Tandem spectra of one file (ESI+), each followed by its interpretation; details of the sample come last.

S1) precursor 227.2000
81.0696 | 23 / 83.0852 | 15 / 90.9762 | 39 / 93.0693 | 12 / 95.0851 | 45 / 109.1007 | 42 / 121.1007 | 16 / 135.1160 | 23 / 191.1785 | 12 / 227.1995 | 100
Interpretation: Likely formula C14H26O2 ([M+H]+, ion C14H27O2+). Confidence 0.97. RT = 597 s.
Annotated peaks: m/z 81.0696 C6H9+ | m/z 83.0852 C6H11+ | m/z 93.0693 C7H9+ | m/z 95.0851 C7H11+ | m/z 109.1007 C8H13+ | m/z 121.1007 C9H13+ | m/z 191.1785 C14H23+ (2 H2O lost) | m/z 227.1995 C14H27O2+ precursor

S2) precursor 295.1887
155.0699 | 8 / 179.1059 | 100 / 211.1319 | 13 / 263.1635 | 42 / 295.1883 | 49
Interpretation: Likely formula C17H26O4 ([M+H]+, ion C17H27O4+). Confidence 0.91. RT = 643 s.
Annotated peaks: m/z 155.0699 C8H11O3+ | m/z 179.1059 C11H15O2+ | m/z 211.1319 C12H19O3+ (C5H8O lost) | m/z 263.1635 C16H23O3+ (CH4O lost) | m/z 295.1883 C17H27O4+ precursor

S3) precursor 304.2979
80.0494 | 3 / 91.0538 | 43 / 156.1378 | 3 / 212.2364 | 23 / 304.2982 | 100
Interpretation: [M]+ of C21H38N: Benzododecinium, CCCCCCCCCCCC[N+](C)(C)Cc1ccccc1, or an isomer much like it. Class: Benzene and substituted derivatives. Confidence 0.97. RT = 610 s.
Structure candidates for C21H38N [M]+, most likely first: Benzododecinium, CCCCCCCCCCCC[N+](C)(C)Cc1ccccc1 0.97 | not listed 0.03
Annotated peaks: m/z 80.0494 C5H6N+ | m/z 91.0538 C7H7+ | m/z 212.2364 C14H30N+ (C7H8 lost) | m/z 304.2982 C21H38N+ precursor

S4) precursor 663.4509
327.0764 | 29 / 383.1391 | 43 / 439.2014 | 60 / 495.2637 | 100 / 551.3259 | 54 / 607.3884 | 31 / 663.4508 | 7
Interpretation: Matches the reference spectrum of Tris(2,4-di-tert-butylphenyl)phosphate. Formula C42H63O4P, ion [M+H]+, structure P(=O)(Oc1ccc(C(C)(C)C)cc1C(C)(C)C)(Oc1ccc(C(C)(C)C)cc1C(C)(C)C)Oc1ccc(C(C)(C)C)cc1C(C)(C)C. Belongs to Organic phosphoric acids and derivatives. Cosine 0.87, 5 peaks. RT = 643 s.
Annotated peaks: m/z 383.1391 C22H24O4P+ | m/z 439.2014 C26H32O4P+ | m/z 495.2637 C30H40O4P+ | m/z 551.3259 C34H48O4P+ | m/z 607.3884 C38H56O4P+ (C4H8 lost) | m/z 663.4508 C42H64O4P+ precursor

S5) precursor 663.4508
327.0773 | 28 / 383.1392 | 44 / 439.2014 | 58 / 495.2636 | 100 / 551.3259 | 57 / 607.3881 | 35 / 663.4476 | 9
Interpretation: Putatively Tris(2,4-di-tert-butylphenyl)phosphate (C42H63O4P, [M+H]+): O(c1ccc(C(C)(C)C)cc1C(C)(C)C)P(=O)(Oc1ccc(C(C)(C)C)cc1C(C)(C)C)Oc1ccc(C(C)(C)C)cc1C(C)(C)C. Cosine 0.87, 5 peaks. RT = 672 s.
Annotated peaks: m/z 383.1392 C22H24O4P+ | m/z 439.2014 C26H32O4P+ | m/z 495.2636 C30H40O4P+ | m/z 551.3259 C34H48O4P+ | m/z 607.3881 C38H56O4P+ (C4H8 lost) | m/z 663.4476 C42H64O4P+ precursor

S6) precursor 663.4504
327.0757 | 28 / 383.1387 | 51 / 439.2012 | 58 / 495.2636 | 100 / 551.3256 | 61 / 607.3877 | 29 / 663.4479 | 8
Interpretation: Putatively Tris(2,4-di-tert-butylphenyl)phosphate (C42H63O4P, [M+H]+): CC(C)(C)c1ccc(OP(=O)(Oc2ccc(C(C)(C)C)cc2C(C)(C)C)Oc2ccc(C(C)(C)C)cc2C(C)(C)C)c(C(C)(C)C)c1. Compound class: Organic acids and derivatives > Organic phosphoric acids and derivatives. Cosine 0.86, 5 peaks. RT = 612 s.
Annotated peaks: m/z 383.1387 C22H24O4P+ | m/z 439.2012 C26H32O4P+ | m/z 495.2636 C30H40O4P+ | m/z 551.3256 C34H48O4P+ | m/z 607.3877 C38H56O4P+ (C4H8 lost) | m/z 663.4479 C42H64O4P+ precursor

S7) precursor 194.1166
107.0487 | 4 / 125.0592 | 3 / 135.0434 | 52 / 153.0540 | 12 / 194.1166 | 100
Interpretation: The ion is C11H16NO2+. Confidence 0.99. RT = 604 s.
Annotated peaks: m/z 107.0487 C7H7O+ (C4H9NO lost) | m/z 125.0592 C7H9O2+ (C4H7N lost) | m/z 135.0434 C8H7O2+ (C3H9N lost) | m/z 194.1166 C11H16NO2+ precursor

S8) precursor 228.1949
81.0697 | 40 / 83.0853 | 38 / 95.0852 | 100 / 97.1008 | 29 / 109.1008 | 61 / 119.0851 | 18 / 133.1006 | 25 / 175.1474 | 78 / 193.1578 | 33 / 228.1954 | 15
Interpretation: The ion is C13H26NO2+. Confidence 1.00. RT = 670 s.
Annotated peaks: m/z 81.0697 C6H9+ | m/z 83.0853 C6H11+ | m/z 95.0852 C7H11+ | m/z 97.1008 C7H13+ | m/z 109.1008 C8H13+ | m/z 119.0851 C9H11+ | m/z 133.1006 C10H13+ (C3H13NO2 lost) | m/z 175.1474 C13H19+ (2 H2O + NH3 lost) | m/z 193.1578 C13H21O+ (H2O + NH3 lost) | m/z 228.1954 C13H26NO2+ precursor

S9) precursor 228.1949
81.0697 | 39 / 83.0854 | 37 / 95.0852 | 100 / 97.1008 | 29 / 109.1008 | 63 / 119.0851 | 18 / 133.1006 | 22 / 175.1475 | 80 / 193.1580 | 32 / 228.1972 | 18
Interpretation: The ion is C13H26NO2+. Class: Fatty Acyls. Confidence 1.00. RT = 635 s.
Annotated peaks: m/z 81.0697 C6H9+ | m/z 83.0854 C6H11+ | m/z 95.0852 C7H11+ | m/z 97.1008 C7H13+ | m/z 109.1008 C8H13+ | m/z 119.0851 C9H11+ | m/z 133.1006 C10H13+ (C3H13NO2 lost) | m/z 175.1475 C13H19+ (2 H2O + NH3 lost) | m/z 193.1580 C13H21O+ (H2O + NH3 lost) | m/z 228.1972 C13H26NO2+ precursor

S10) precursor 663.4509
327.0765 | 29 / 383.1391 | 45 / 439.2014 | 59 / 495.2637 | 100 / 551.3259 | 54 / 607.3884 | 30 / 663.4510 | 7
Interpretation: [M+H]+ of Tris(2,4-di-tert-butylphenyl)phosphate (C42H63O4P); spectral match. CC(C)(C)c1ccc(OP(=O)(Oc2ccc(C(C)(C)C)cc2C(C)(C)C)Oc2ccc(C(C)(C)C)cc2C(C)(C)C)c(C(C)(C)C)c1. (Organic phosphoric acids and derivatives). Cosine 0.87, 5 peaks. RT = 649 s.
Annotated peaks: m/z 383.1391 C22H24O4P+ | m/z 439.2014 C26H32O4P+ | m/z 495.2637 C30H40O4P+ | m/z 551.3259 C34H48O4P+ | m/z 607.3884 C38H56O4P+ (C4H8 lost) | m/z 663.4510 C42H64O4P+ precursor

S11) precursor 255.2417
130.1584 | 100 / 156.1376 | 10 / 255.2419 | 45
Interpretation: Likely formula C15H30N2O ([M+H]+, ion C15H31N2O+). Confidence 0.95. RT = 613 s.
Structure candidates for C15H30N2O [M+H]+, most likely first: 1,1-dibutyl-3-cyclohexylurea, CCCCN(CCCC)C(=O)NC1CCCCC1 0.04 | 3-cyclohexyl-1,1-bis(2-methylpropyl)urea, CC(C)CN(CC(C)C)C(=O)NC1CCCCC1 0.04 | 1-cyclohexyl-3-octylurea, CCCCCCCCNC(=O)NC1CCCCC1 0.03 | not listed 0.89
Annotated peaks: m/z 130.1584 C8H20N+ | m/z 156.1376 C9H18NO+ (C6H13N lost) | m/z 255.2419 C15H31N2O+ precursor

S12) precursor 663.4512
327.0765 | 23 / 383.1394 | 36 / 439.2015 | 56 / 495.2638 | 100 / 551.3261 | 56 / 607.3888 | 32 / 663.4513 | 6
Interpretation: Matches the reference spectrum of Tris(2,4-di-tert-butylphenyl)phosphate. Formula C42H63O4P, ion [M+H]+, structure CC(C)(C)c1ccc(OP(=O)(Oc2ccc(C(C)(C)C)cc2C(C)(C)C)Oc2ccc(C(C)(C)C)cc2C(C)(C)C)c(C(C)(C)C)c1. (Organic phosphoric acids and derivatives). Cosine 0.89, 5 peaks. RT = 666 s.
Annotated peaks: m/z 383.1394 C22H24O4P+ | m/z 439.2015 C26H32O4P+ | m/z 495.2638 C30H40O4P+ | m/z 551.3261 C34H48O4P+ | m/z 607.3888 C38H56O4P+ (C4H8 lost) | m/z 663.4513 C42H64O4P+ precursor

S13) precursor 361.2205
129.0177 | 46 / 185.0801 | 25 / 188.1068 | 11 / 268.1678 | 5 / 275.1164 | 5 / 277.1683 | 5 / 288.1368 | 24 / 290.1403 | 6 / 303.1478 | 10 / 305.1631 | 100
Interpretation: Unknown. RT = 632 s

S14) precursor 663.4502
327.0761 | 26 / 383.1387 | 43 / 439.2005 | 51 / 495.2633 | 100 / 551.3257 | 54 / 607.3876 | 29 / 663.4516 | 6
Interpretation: Neutral formula C42H63O4P ([M+H]+); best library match Tris(2,4-di-tert-butylphenyl)phosphate, SMILES CC(C)(C)c1ccc(OP(=O)(Oc2ccc(C(C)(C)C)cc2C(C)(C)C)Oc2ccc(C(C)(C)C)cc2C(C)(C)C)c(C(C)(C)C)c1. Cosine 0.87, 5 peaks. RT = 618 s.
Annotated peaks: m/z 383.1387 C22H24O4P+ | m/z 439.2005 C26H32O4P+ | m/z 495.2633 C30H40O4P+ | m/z 551.3257 C34H48O4P+ | m/z 607.3876 C38H56O4P+ (C4H8 lost) | m/z 663.4516 C42H64O4P+ precursor

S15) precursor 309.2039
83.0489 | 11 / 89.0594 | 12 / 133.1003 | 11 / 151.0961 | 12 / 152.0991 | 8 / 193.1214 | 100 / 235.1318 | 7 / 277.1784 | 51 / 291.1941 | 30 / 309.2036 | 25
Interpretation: The ion is C18H29O4+. Confidence 0.99. RT = 607 s.
Annotated peaks: m/z 83.0489 C5H7O+ | m/z 133.1003 C10H13+ | m/z 151.0961 C6H15O4+ | m/z 193.1214 C12H17O2+ | m/z 235.1318 C14H19O3+ (C4H10O lost) | m/z 277.1784 C17H25O3+ (CH4O lost) | m/z 291.1941 C18H27O3+ (H2O lost) | m/z 309.2036 C18H29O4+ precursor

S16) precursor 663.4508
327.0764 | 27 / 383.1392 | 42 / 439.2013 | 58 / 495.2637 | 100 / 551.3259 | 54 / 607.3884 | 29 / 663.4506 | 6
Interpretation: Putatively Tris(2,4-di-tert-butylphenyl)phosphate (C42H63O4P, [M+H]+): CC(C)(C)c1ccc(OP(=O)(Oc2ccc(C(C)(C)C)cc2C(C)(C)C)Oc2ccc(C(C)(C)C)cc2C(C)(C)C)c(C(C)(C)C)c1 A positional isomer or stereoisomer could give the same spectrum. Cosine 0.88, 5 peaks. RT = 624 s.
Annotated peaks: m/z 383.1392 C22H24O4P+ | m/z 439.2013 C26H32O4P+ | m/z 495.2637 C30H40O4P+ | m/z 551.3259 C34H48O4P+ | m/z 607.3884 C38H56O4P+ (C4H8 lost) | m/z 663.4506 C42H64O4P+ precursor

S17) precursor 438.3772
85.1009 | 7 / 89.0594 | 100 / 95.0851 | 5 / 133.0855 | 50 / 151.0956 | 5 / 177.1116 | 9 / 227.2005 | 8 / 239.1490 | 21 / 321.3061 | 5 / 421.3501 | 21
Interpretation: Likely formula C23H48O6 ([M+NH4]+, ion C23H52NO6+). Class: Organooxygen compounds. Confidence 0.96. RT = 667 s.
Structure candidates for C23H48O6 [M+NH4]+, most likely first: 2-[2-[2-[2-(2-tridecoxyethoxy)ethoxy]ethoxy]ethoxy]ethanol, CCCCCCCCCCCCCOCCOCCOCCOCCOCCO 0.30 | not listed 0.70
Annotated peaks: m/z 85.1009 C6H13+ | m/z 95.0851 C7H11+ | m/z 151.0956 C6H15O4+ | m/z 227.2005 C14H27O2+ | m/z 421.3501 C23H49O6+ (NH3 lost)

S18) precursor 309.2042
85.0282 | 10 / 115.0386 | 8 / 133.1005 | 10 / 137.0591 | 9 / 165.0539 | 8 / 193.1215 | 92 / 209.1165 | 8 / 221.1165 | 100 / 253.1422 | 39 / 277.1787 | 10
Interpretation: The ion is C18H29O4+. Confidence 1.00. RT = 633 s.
Annotated peaks: m/z 85.0282 C4H5O2+ | m/z 115.0386 C5H7O3+ | m/z 133.1005 C10H13+ | m/z 137.0591 C8H9O2+ | m/z 165.0539 C9H9O3+ | m/z 193.1215 C12H17O2+ | m/z 209.1165 C12H17O3+ | m/z 221.1165 C13H17O3+ (C5H12O lost) | m/z 253.1422 C14H21O4+ (C4H8 lost) | m/z 277.1787 C17H25O3+ (CH4O lost)

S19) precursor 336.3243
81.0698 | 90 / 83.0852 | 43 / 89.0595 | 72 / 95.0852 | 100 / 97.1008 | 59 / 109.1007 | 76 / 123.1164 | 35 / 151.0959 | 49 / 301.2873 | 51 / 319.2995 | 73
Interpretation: Likely formula C22H41NO ([M+H]+, ion C22H42NO+). Confidence 0.92. RT = 657 s.
Annotated peaks: m/z 81.0698 C6H9+ | m/z 83.0852 C6H11+ | m/z 95.0852 C7H11+ | m/z 97.1008 C7H13+ | m/z 109.1007 C8H13+ | m/z 123.1164 C9H15+ | m/z 301.2873 C22H37+ (H2O + NH3 lost)

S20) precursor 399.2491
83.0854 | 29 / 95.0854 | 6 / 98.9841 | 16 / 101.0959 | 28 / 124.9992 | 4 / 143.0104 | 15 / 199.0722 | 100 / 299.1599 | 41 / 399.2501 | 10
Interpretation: [M+H]+ of Tri(butoxyethyl)phosphate (C18H39O7P); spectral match. CCCCOCCOP(=O)(OCCOCCCC)OCCOCCCC. Belongs to Organic phosphoric acids and derivatives. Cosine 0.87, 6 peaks. RT = 629 s.
Annotated peaks: m/z 83.0854 C6H11+ | m/z 98.9841 H4O4P+ | m/z 101.0959 C6H13O+ | m/z 124.9992 C2H6O4P+ | m/z 143.0104 C2H8O5P+ | m/z 199.0722 C6H16O5P+ | m/z 299.1599 C12H28O6P+ | m/z 399.2501 C18H40O7P+ precursor

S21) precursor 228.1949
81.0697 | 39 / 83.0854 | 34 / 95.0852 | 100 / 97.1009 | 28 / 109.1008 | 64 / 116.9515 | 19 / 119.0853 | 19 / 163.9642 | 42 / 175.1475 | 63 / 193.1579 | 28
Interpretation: The ion is C13H26NO2+. Confidence 0.99. RT = 626 s.
Annotated peaks: m/z 81.0697 C6H9+ | m/z 83.0854 C6H11+ | m/z 95.0852 C7H11+ | m/z 97.1009 C7H13+ | m/z 109.1008 C8H13+ | m/z 119.0853 C9H11+ | m/z 175.1475 C13H19+ (2 H2O + NH3 lost) | m/z 193.1579 C13H21O+ (H2O + NH3 lost)

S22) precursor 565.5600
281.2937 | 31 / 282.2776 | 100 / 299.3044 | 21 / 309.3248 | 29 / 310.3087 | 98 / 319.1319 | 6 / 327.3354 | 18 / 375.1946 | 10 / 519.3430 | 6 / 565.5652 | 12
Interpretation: No annotation. RT = 662 s

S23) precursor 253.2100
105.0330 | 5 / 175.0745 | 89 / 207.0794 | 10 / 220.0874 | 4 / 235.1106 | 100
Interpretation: Unknown. RT = 586 s

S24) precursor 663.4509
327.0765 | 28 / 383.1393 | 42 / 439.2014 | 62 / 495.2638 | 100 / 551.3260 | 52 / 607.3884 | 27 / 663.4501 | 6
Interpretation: Neutral formula C42H63O4P ([M+H]+); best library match Tris(2,4-di-tert-butylphenyl)phosphate, SMILES C(C)(C)(C)c1cc(C(C)(C)C)ccc1OP(=O)(Oc1ccc(C(C)(C)C)cc1C(C)(C)C)Oc1ccc(C(C)(C)C)cc1C(C)(C)C. A positional isomer or stereoisomer could give the same spectrum. Compound class: Organic acids and derivatives > Organic phosphoric acids and derivatives. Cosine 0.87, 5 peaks. RT = 637 s.
Annotated peaks: m/z 383.1393 C22H24O4P+ | m/z 439.2014 C26H32O4P+ | m/z 495.2638 C30H40O4P+ | m/z 551.3260 C34H48O4P+ | m/z 607.3884 C38H56O4P+ (C4H8 lost) | m/z 663.4501 C42H64O4P+ precursor

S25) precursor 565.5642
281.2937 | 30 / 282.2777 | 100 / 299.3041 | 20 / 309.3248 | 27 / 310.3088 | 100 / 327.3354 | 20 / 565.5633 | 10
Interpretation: The ion is C36H73N2O2+. Class: Fatty Acyls. Confidence 1.00. RT = 669 s.
Annotated peaks: m/z 281.2937 C18H37N2+ | m/z 282.2777 C18H36NO+ | m/z 299.3041 C18H39N2O+ | m/z 309.3248 C20H41N2+ | m/z 310.3088 C20H40NO+ | m/z 327.3354 C20H43N2O+ | m/z 565.5633 C36H73N2O2+ precursor

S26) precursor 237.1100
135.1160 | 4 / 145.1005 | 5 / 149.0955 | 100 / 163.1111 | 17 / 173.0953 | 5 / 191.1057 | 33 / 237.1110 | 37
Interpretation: Level 3: related to the [M+H]+ ion of 2-Methyl-3-methoxy-4-phenylbutyric acid, COC(Cc1ccccc1)C(C)C(=O)O, with +CO (+27.9949 Da). So [M+H]+ of C13H16O4. The formula is firmer than the structure. RT = 588 s.
Annotated peaks: m/z 135.1160 C10H15+ | m/z 145.1005 C11H13+ (C2H4O4 lost) | m/z 149.0955 C10H13O+ (C3H4O3 lost) | m/z 163.1111 C11H15O+ (C2H2O3 lost) | m/z 173.0953 C12H13O+ (CH2O2 + H2O lost) | m/z 191.1057 C12H15O2+ (CH2O2 lost) | m/z 237.1110 C13H17O4+ precursor

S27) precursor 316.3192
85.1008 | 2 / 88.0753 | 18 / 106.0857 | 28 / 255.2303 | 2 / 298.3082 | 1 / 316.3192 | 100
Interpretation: The ion is C19H42NO2+. Confidence 1.00. RT = 597 s.
Annotated peaks: m/z 85.1008 C6H13+ | m/z 298.3082 C19H40NO+ (H2O lost) | m/z 316.3192 C19H42NO2+ precursor

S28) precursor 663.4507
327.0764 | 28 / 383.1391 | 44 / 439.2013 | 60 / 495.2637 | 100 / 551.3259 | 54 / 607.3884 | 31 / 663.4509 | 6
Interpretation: [M+H]+, C42H63O4P, CC(C)(C)c1ccc(OP(=O)(Oc2ccc(C(C)(C)C)cc2C(C)(C)C)Oc2ccc(C(C)(C)C)cc2C(C)(C)C)c(C(C)(C)C)c1, Tris(2,4-di-tert-butylphenyl)phosphate [level 2] No standard was run, so an isomer is possible. Compound class: Organic acids and derivatives / Organic phosphoric acids and derivatives. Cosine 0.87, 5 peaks. RT = 655 s.
Annotated peaks: m/z 383.1391 C22H24O4P+ | m/z 439.2013 C26H32O4P+ | m/z 495.2637 C30H40O4P+ | m/z 551.3259 C34H48O4P+ | m/z 607.3884 C38H56O4P+ (C4H8 lost) | m/z 663.4509 C42H64O4P+ precursor

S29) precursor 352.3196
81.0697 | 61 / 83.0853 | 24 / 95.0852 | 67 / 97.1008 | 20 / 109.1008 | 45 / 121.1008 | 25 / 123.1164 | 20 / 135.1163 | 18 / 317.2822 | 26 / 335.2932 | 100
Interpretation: The ion is C22H42NO2+. Confidence 1.00. RT = 663 s.
Annotated peaks: m/z 81.0697 C6H9+ | m/z 83.0853 C6H11+ | m/z 95.0852 C7H11+ | m/z 97.1008 C7H13+ | m/z 109.1008 C8H13+ | m/z 121.1008 C9H13+ | m/z 123.1164 C9H15+ | m/z 135.1163 C10H15+ | m/z 317.2822 C22H37O+ (H2O + NH3 lost) | m/z 335.2932 C22H39O2+ (NH3 lost)

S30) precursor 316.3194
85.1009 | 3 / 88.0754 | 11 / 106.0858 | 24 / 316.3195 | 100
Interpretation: The ion is C19H42NO2+. Confidence 1.00. RT = 590 s.
Annotated peaks: m/z 85.1009 C6H13+ | m/z 316.3195 C19H42NO2+ precursor

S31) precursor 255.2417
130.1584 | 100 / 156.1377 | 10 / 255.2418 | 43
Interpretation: Likely formula C15H30N2O ([M+H]+, ion C15H31N2O+). Class: Organic carbonic acids and derivatives. Confidence 0.99. RT = 619 s.
Structure candidates for C15H30N2O [M+H]+, most likely first: 1,1-dibutyl-3-cyclohexylurea, CCCCN(CCCC)C(=O)NC1CCCCC1 0.25 | 3-cyclohexyl-1,1-bis(2-methylpropyl)urea, CC(C)CN(CC(C)C)C(=O)NC1CCCCC1 0.17 | not listed 0.58
Annotated peaks: m/z 130.1584 C8H20N+ | m/z 156.1377 C9H18NO+ (C6H13N lost) | m/z 255.2418 C15H31N2O+ precursor

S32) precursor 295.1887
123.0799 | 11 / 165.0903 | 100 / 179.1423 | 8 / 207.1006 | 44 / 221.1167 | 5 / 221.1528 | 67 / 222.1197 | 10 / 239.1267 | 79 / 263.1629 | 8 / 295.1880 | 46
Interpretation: Likely formula C17H26O4 ([M+H]+, ion C17H27O4+). Confidence 0.92. RT = 623 s.
Annotated peaks: m/z 123.0799 C8H11O+ | m/z 165.0903 C10H13O2+ | m/z 179.1423 C12H19O+ | m/z 207.1006 C12H15O3+ (C5H12O lost) | m/z 221.1167 C13H17O3+ (C4H10O lost) | m/z 221.1528 C14H21O2+ (C3H6O2 lost) | m/z 239.1267 C13H19O4+ (C4H8 lost) | m/z 263.1629 C16H23O3+ (CH4O lost) | m/z 295.1880 C17H27O4+ precursor

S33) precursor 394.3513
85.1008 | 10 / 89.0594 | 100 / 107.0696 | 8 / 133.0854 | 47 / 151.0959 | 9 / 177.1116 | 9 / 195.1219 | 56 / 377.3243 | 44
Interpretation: Likely formula C21H44O5 ([M+NH4]+, ion C21H48NO5+). Class: Organooxygen compounds. Confidence 0.95. RT = 667 s.
Structure candidates for C21H44O5 [M+NH4]+, most likely first: 2-[2-[2-(2-tridecoxyethoxy)ethoxy]ethoxy]ethanol, CCCCCCCCCCCCCOCCOCCOCCOCCO 0.13 | 2-[2-[2-(2-tridecan-7-yloxyethoxy)ethoxy]ethoxy]ethanol, CCCCCCC(CCCCCC)OCCOCCOCCOCCO 0.06 | CCCCCCCCCCCC(C)OCCOCCOCCOCCO (in silico) 0.04 | not listed 0.77
Annotated peaks: m/z 85.1008 C6H13+ | m/z 107.0696 C4H11O3+ | m/z 151.0959 C6H15O4+ | m/z 195.1219 C8H19O5+ | m/z 377.3243 C21H45O5+ (NH3 lost)

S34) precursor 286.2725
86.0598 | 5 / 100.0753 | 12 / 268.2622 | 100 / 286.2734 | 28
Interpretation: Likely formula C17H35NO2 ([M+H]+, ion C17H36NO2+). Confidence 0.89. RT = 573 s.
Annotated peaks: m/z 86.0598 C4H8NO+ | m/z 100.0753 C5H10NO+ | m/z 268.2622 C17H34NO+ (H2O lost) | m/z 286.2734 C17H36NO2+ precursor

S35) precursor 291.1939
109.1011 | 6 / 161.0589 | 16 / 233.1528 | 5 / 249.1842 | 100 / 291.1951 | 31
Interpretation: The ion is C18H27O3+. Confidence 0.99. RT = 663 s.
Annotated peaks: m/z 109.1011 C8H13+ | m/z 161.0589 C10H9O2+ | m/z 233.1528 C15H21O2+ (C3H6O lost) | m/z 249.1842 C16H25O2+ (C2H2O lost) | m/z 291.1951 C18H27O3+ precursor

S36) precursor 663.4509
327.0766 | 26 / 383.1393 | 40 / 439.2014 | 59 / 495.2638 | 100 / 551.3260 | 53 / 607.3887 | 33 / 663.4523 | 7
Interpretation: Putatively Tris(2,4-di-tert-butylphenyl)phosphate (C42H63O4P, [M+H]+): CC(C)(C)c1ccc(OP(=O)(Oc2ccc(C(C)(C)C)cc2C(C)(C)C)Oc2ccc(C(C)(C)C)cc2C(C)(C)C)c(C(C)(C)C)c1 Regioisomers cannot be ruled out by MS2. Compound class: Organic phosphoric acids and derivatives. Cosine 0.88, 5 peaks. RT = 630 s.
Annotated peaks: m/z 383.1393 C22H24O4P+ | m/z 439.2014 C26H32O4P+ | m/z 495.2638 C30H40O4P+ | m/z 551.3260 C34H48O4P+ | m/z 607.3887 C38H56O4P+ (C4H8 lost) | m/z 663.4523 C42H64O4P+ precursor

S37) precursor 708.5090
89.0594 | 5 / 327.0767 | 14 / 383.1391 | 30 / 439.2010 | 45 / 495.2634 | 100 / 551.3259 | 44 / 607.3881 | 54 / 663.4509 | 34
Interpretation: Unknown. RT = 619 s

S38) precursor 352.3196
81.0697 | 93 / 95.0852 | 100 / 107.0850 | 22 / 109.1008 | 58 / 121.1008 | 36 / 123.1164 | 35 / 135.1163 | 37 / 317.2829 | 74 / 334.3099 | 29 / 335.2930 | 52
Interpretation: The ion is C22H42NO2+. Confidence 1.00. RT = 669 s.
Annotated peaks: m/z 81.0697 C6H9+ | m/z 95.0852 C7H11+ | m/z 107.0850 C8H11+ | m/z 109.1008 C8H13+ | m/z 121.1008 C9H13+ | m/z 123.1164 C9H15+ | m/z 135.1163 C10H15+ | m/z 317.2829 C22H37O+ (H2O + NH3 lost) | m/z 334.3099 C22H40NO+ (H2O lost) | m/z 335.2930 C22H39O2+ (NH3 lost)

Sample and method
Source given for the study: environmental samples
MS platform: Q Exactive
Study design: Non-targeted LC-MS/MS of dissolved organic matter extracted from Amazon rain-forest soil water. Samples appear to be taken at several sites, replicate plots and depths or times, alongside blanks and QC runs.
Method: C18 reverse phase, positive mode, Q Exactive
Extract: solid phase extraction (PPL), methanol
Material: soil dissolved organic matter
Setting: Amazon rain-forest soil
Title: Soil DOM
Repository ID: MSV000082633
